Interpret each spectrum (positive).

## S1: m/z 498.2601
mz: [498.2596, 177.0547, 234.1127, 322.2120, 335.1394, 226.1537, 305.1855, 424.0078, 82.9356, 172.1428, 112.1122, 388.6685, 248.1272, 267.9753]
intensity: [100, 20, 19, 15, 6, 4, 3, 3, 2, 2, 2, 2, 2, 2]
label: ["precursor", "C10H9O3+", "C13H16NO3+", "C17H28N3O3+", "C20H19N2O3+", null, "C17H25N2O3+", null, null, null, "C7H14N+", null, "C14H18NO3+", null]
Ion C27H36N3O6+, likely [M+H]+ of C27H35N3O6; structure open. Observed at 229 s.

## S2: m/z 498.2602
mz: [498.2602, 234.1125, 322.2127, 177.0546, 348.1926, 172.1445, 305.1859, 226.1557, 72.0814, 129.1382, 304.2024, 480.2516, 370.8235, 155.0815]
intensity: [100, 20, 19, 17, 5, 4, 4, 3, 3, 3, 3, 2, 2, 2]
label: ["precursor", "C13H16NO3+", "C17H28N3O3+", "C10H9O3+", "C18H26N3O4+", "C8H18N3O+", "C17H25N2O3+", "C11H20N3O2+", "C4H10N+", "C7H17N2+", "C17H26N3O2+", "C27H34N3O5+ (loss of H2O)", null, "C7H11N2O2+"]
Di-feruloyl-spermidine, COc1cc(C=CC(=O)NCCCCNCCCNC(=O)C=Cc2ccc(O)c(OC)c2)ccc1O or a close isomer (C27H35N3O6, [M+H]+). Class: Phenols. Observed at 226 s.
Chance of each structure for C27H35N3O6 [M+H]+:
Di-feruloyl-spermidine, COc1cc(C=CC(=O)NCCCCNCCCNC(=O)C=Cc2ccc(O)c(OC)c2)ccc1O: 41%
COc1cc(C=CC(=O)NCCCN(CCCCN)C(=O)C=Cc2ccc(O)c(OC)c2)ccc1O: 14%
COc1cc(C=CC(=O)NCCCCN(CCCN)C(=O)C=Cc2ccc(O)c(OC)c2)ccc1O: 10%
none of these: 35%

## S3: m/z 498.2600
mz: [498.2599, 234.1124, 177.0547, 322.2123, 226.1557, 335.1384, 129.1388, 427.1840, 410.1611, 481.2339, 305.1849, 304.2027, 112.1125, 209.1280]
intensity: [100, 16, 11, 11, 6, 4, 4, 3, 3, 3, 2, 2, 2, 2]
label: ["precursor", "C13H16NO3+", "C10H9O3+", "C17H28N3O3+", "C11H20N3O2+", "C20H19N2O3+", "C7H17N2+", null, "C23H24NO6+ (loss of C4H12N2)", "C27H33N2O6+ (loss of NH3)", "C17H25N2O3+", "C17H26N3O2+", "C7H14N+", "C11H17N2O2+"]
Ion C27H36N3O6+, likely [M+H]+ of C27H35N3O6; structure open. Observed at 229 s.

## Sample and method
Organism: Silybum marianum
Instrument: Orbitrap Fusion
Material: leaf
Setting: botanical garden, adult live plants
Study: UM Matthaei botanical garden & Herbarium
Tags: Plant peptides
MassIVE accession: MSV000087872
